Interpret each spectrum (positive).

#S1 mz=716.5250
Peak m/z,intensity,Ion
81.0701,202,C6H9+
83.0858,120,C6H11+
93.0703,80,C7H9+
95.0854,190,C7H11+
97.1013,162,C7H13+
109.1008,104,C8H13+
121.1010,185,C9H13+
135.1166,92,C10H15+
575.5031,999,C37H67O4+
675.2794,138,
ID: [M+H]+ of PE 34:2, C39H74NO8P (rule-based lipid annotation). Only the total of carbons and double bonds is known. It comes off at 9.0 min.

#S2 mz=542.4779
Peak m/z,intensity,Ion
81.0701,352,C6H9+
85.0648,294,C5H9O+
95.0855,203,C7H11+
109.1010,156,C8H13+
123.1167,682,C9H15+
137.1324,165,C10H17+
141.1270,212,C9H17O+
193.1952,134,C14H25+
211.2057,487,C14H27O+
229.2162,999,C14H29O2+
ID: C32H64NO5+; most likely C32H60O5 as [M+NH4]+. No structure assigned. It comes off at 11.2 min.

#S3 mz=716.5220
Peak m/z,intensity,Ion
81.0698,191,C6H9+
83.0857,109,C6H11+
93.0698,91,C7H9+
95.0853,190,C7H11+
97.1011,73,C7H13+
109.1012,157,C8H13+
121.1012,95,C9H13+
135.1167,113,C10H15+
237.2193,59,
575.5034,999,C37H67O4+
ID: PE 34:2, C39H74NO8P, [M+H]+; phosphatidylethanolamine by its class-specific fragments. It comes off at 9.5 min.

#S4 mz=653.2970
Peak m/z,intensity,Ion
465.2279,273,
479.2468,67,
480.2535,110,C32H34NO3+
503.2446,357,
535.2704,342,
566.2833,45,
579.2597,898,C34H35N4O5+
594.2838,165,
621.2690,96,C36H37N4O6+
653.2968,999,precursor
ID: C37H41N4O7+; most likely C37H40N4O7 as [M+H]+. No structure assigned. Class: Tetrapyrroles and derivatives. It comes off at 8.9 min.
Possible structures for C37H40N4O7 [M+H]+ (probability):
- 0.27 C=Cc1c(C)c2cc3nc(c4c5nc(cc6[nH]c(cc1[nH]2)c(C)c6CC)C(C)=C5C(=O)OC4(OC)C(=O)OC)C(CCC(=O)OC)C3C
- 0.24 C=Cc1c2[nH]c(c1C)C=C1N=C(C(=C(O)C(=O)OC)C3=NC(=CC4=NC(=C2)C(C)=C4CC)C(C)=C3C(=O)OC)C(CCC(=O)OC)C1C
- 0.03 CCC1=C(C=O)c2cc3[nH]c(cc4nc(c5c6[nH]c(cc1n2)c(C)c6C(=O)C5(OC)C(=O)OC)C(CCC(=O)OC)C4C)c(C)c3CC (in silico)
- 0.46 none of these

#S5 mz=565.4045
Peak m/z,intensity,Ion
119.0857,124,C9H11+
133.0647,999,C9H9O+
133.1008,63,C10H13+
139.1119,92,C9H15O+
145.1012,91,C11H13+
157.1016,107,C12H13+
185.1323,93,C14H17+
203.1432,485,C14H19O+
209.1331,54,C16H17+
215.1429,75,C15H19O+
ID: [M+H]+, C40H52O2, CC(C=CC=C(C)C=CC1=C(C)C(=O)CCC1(C)C)=CC=CC=C(C)C=CC=C(C)C=CC1=C(C)C(=O)CCC1(C)C, Canthaxanthin (Euglenanone) [level 2]. It comes off at 10.1 min.

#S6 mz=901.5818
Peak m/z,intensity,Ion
485.2332,164,
503.2444,106,
515.2441,164,
531.2377,495,C33H31N4O3+
559.2341,298,C34H31N4O4+
563.2664,516,C34H35N4O4+
591.2602,999,C35H35N4O5+
622.2734,63,
623.2873,246,C36H39N4O6+
901.5748,77,precursor
ID: C56H77N4O6+; most likely C56H76N4O6 as [M+H]+. No structure assigned. Class: Tetrapyrroles and derivatives. It comes off at 11.3 min.

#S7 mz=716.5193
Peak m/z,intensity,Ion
79.0546,63,C6H7+
81.0699,245,C6H9+
83.0859,106,C6H11+
95.0855,212,C7H11+
109.1012,103,C8H13+
121.0855,62,C5H13O3+
121.1010,88,C9H13+
237.2218,81,C16H29O+
575.5036,999,C37H67O4+
600.4955,312,
ID: Lipid: PE 34:2 (C39H74NO8P, [M+H]+). Only the total of carbons and double bonds is known. It comes off at 9.6 min.

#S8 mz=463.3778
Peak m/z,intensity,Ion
85.1013,242,C6H13+
95.0853,194,C7H11+
125.0598,181,C7H9O2+
127.0754,585,C7H11O2+
139.0754,999,C8H11O2+
177.0915,197,C11H13O2+
347.3311,260,C24H43O+
417.3722,308,C28H49O2+
445.3676,890,C29H49O3+
463.3783,746,precursor
ID: The ion is C29H51O4+. It comes off at 9.3 min.

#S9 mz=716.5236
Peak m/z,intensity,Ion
81.0701,181,C6H9+
83.0856,106,C6H11+
93.0699,80,C7H9+
95.0855,179,C7H11+
97.1013,98,C7H13+
109.1010,99,C8H13+
121.1010,108,C9H13+
123.1167,79,C9H15+
135.1168,98,C10H15+
575.5032,999,C37H67O4+
ID: phosphatidylethanolamine; PE 34:2; C39H74NO8P; [M+H]+. It comes off at 9.3 min.

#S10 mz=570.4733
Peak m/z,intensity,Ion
81.0701,562,C6H9+
85.0648,226,C5H9O+
95.0855,384,C7H11+
123.1169,139,C9H15+
137.1323,180,C10H17+
141.1275,999,C9H17O+
155.1431,807,C10H19O+
193.1194,177,
211.2060,581,C14H27O+
225.2215,640,C15H29O+
ID: Formula only (level 4): ion C33H64NO6+; adduct uncertain. It comes off at 10.5 min.

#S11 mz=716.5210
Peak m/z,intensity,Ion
81.0700,171,C6H9+
83.0857,92,C6H11+
93.0698,62,C7H9+
95.0855,169,C7H11+
97.1013,73,C7H13+
109.1010,90,C8H13+
121.1010,129,C9H13+
135.1168,67,C10H15+
149.1329,52,C11H17+
575.5033,999,C37H67O4+
ID: Level 3: PE 34:2 | C39H74NO8P | [M+H]+. It comes off at 9.1 min.

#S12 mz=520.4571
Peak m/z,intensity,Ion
81.0700,63,C6H9+
83.0857,520,C6H11+
85.1013,285,C6H13+
97.1013,999,C7H13+
99.1167,43,C7H15+
111.1168,609,C8H15+
125.1325,291,C9H17+
139.1480,73,C10H19+
153.1633,44,C11H21+
353.3781,224,C24H49O+
ID: C29H62NO6+; most likely C29H58O6 as [M+NH4]+. No structure assigned. It comes off at 9.3 min.

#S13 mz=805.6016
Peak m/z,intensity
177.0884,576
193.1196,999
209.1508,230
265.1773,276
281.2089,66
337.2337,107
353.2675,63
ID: No annotation. It comes off at 10.7 min.

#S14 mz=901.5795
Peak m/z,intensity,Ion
143.9725,54,
475.2130,76,
485.2322,145,
515.2429,165,
531.2375,550,C33H31N4O3+
559.2330,267,C34H31N4O4+
563.2668,355,C34H35N4O4+
591.2599,999,C35H35N4O5+
623.2923,228,
901.5908,63,precursor
ID: C56H77N4O6+; most likely C56H76N4O6 as [M+H]+. No structure assigned. Class: Tetrapyrroles and derivatives. It comes off at 11.2 min.

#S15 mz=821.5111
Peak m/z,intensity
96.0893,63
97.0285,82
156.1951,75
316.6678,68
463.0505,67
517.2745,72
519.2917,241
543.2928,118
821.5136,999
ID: No confident match or formula. It comes off at 9.7 min.

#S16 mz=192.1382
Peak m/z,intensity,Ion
100.0756,45,C5H10NO+
119.0491,999,C8H7O+
133.0646,111,C9H9O+
150.1024,49,
192.1379,949,precursor
ID: The ion is C12H18NO+. Class: Benzene and substituted derivatives. It comes off at 9.7 min.

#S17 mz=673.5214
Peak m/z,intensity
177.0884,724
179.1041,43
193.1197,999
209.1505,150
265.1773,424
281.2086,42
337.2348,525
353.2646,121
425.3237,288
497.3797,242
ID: Unassigned. It comes off at 11.2 min.

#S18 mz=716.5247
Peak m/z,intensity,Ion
81.0699,131,C6H9+
83.0857,89,C6H11+
93.0701,56,C7H9+
95.0857,166,C7H11+
97.1011,73,C7H13+
109.1012,68,C8H13+
121.1014,120,C9H13+
135.1168,69,C10H15+
265.2521,66,C18H33O+
575.5032,999,C37H67O4+
ID: Level 3: PE 34:2 | C39H74NO8P | [M+H]+. Only the total of carbons and double bonds is known. It comes off at 9.2 min.

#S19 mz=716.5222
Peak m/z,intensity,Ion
81.0700,141,C6H9+
83.0856,123,C6H11+
93.0701,64,C7H9+
95.0853,158,C7H11+
97.1014,73,C7H13+
107.0856,51,C8H11+
109.1013,110,C8H13+
121.1006,119,C9H13+
135.1167,76,C10H15+
575.5031,999,C37H67O4+
ID: Level 3: PE 34:2 | C39H74NO8P | [M+H]+. It comes off at 9.1 min.

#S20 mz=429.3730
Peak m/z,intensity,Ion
81.0702,101,C6H9+
95.0857,87,C7H11+
109.1013,44,C8H13+
147.1159,45,C11H15+
163.1257,40,
175.1127,78,C12H15O+
377.0849,42,
393.3506,58,C29H45+
411.3606,160,C29H47O+
429.3733,999,precursor
ID: The ion is C29H49O2+. It comes off at 9.4 min.

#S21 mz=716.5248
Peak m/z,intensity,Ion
81.0702,231,C6H9+
83.0857,148,C6H11+
93.0698,102,C7H9+
95.0855,247,C7H11+
97.1013,151,C7H13+
107.0858,79,C8H11+
109.1013,102,C8H13+
121.1011,116,C9H13+
135.1168,107,C10H15+
575.5031,999,C37H67O4+
ID: PE 34:2, C39H74NO8P, [M+H]+; phosphatidylethanolamine by its class-specific fragments. It comes off at 9.4 min.

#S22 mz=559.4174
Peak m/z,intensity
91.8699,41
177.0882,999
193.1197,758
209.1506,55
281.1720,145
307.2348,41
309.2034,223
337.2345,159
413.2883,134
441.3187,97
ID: Not annotated. It comes off at 8.9 min.

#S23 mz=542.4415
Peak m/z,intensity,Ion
81.0701,528,C6H9+
83.0858,107,C6H11+
85.0649,402,C5H9O+
95.0855,122,C7H11+
109.1012,483,C8H13+
123.1168,973,C9H15+
127.1116,999,C8H15O+
141.1273,308,C9H17O+
197.1898,598,C13H25O+
211.2055,681,C14H27O+
ID: Ion formula probably C31H60NO6+. It comes off at 9.9 min.

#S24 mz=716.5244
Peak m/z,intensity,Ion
81.0700,187,C6H9+
83.0855,89,C6H11+
95.0854,227,C7H11+
97.1013,109,C7H13+
109.1013,81,C8H13+
111.1172,66,C8H15+
121.1011,82,C9H13+
135.1167,120,C10H15+
265.2511,64,
575.5035,999,C37H67O4+
ID: Fragments are those of a phosphatidylethanolamine. Mass fits PE 34:2, C39H74NO8P, as [M+H]+. It comes off at 9.5 min.

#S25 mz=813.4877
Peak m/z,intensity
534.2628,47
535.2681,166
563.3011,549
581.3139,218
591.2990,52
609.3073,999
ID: Unknown. It comes off at 11.0 min.

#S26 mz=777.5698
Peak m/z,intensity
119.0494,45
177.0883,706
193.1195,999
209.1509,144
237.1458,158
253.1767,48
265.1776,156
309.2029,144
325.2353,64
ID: No confident match or formula. It comes off at 10.0 min.

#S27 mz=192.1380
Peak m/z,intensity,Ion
100.0757,56,C5H10NO+
119.0492,999,C8H7O+
133.0650,99,C9H9O+
192.1380,980,precursor
ID: The ion is C12H18NO+. Class: Benzene and substituted derivatives. It comes off at 9.4 min.

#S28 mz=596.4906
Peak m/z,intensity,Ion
81.0701,289,C6H9+
95.0855,298,C7H11+
109.1013,203,C8H13+
123.1168,127,C9H15+
141.0910,365,C8H13O2+
155.1065,157,C9H15O2+
251.2007,309,C16H27O2+
311.2579,553,C19H35O3+
325.2375,190,C19H33O4+
561.4512,999,C35H61O5+
ID: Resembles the [M+NH4]+ spectrum of DG 31:2 (m/z 568.4936); the precursor differs by +CO. That gives C35H62O6 ([M+NH4]+). Treat the relationship as a lead only. It comes off at 10.0 min.

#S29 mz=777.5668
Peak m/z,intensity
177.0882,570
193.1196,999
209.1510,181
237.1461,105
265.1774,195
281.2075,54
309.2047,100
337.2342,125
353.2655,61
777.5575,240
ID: Not annotated. It comes off at 10.1 min.

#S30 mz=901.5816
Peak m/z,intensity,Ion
142.8144,63,
485.2327,177,
503.2478,88,
515.2447,248,
531.2388,615,C33H31N4O3+
559.2319,262,C34H31N4O4+
563.2635,443,C34H35N4O4+
591.2593,999,C35H35N4O5+
622.2780,111,C36H38N4O6+•
623.2861,352,C36H39N4O6+
ID: C56H77N4O6+; most likely C56H76N4O6 as [M+H]+. No structure assigned. Class: Tetrapyrroles and derivatives. It comes off at 11.4 min.

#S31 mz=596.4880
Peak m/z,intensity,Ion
81.0700,256,C6H9+
95.0855,219,C7H11+
107.0856,182,C8H11+
109.1012,234,C8H13+
121.1012,334,C9H13+
123.1169,168,C9H15+
135.1167,264,C10H15+
205.1946,254,C15H25+
311.2580,652,C19H35O3+
561.4514,999,C35H61O5+
ID: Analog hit: DG 31:2 | [M+NH4]+ | delta +27.9949 | +CO. That gives C35H62O6 ([M+NH4]+). The formula is firmer than the structure. It comes off at 10.1 min.

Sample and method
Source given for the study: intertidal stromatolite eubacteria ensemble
Instrument: Q Exactive
Study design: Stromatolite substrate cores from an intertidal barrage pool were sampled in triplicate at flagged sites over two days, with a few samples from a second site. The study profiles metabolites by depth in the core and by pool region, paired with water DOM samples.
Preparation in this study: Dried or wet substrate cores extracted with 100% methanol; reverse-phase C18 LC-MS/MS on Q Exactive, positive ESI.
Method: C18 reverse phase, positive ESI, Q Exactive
Extract: methanol (100%)
Core depth: top
Material: stromatolite substrate core
Study: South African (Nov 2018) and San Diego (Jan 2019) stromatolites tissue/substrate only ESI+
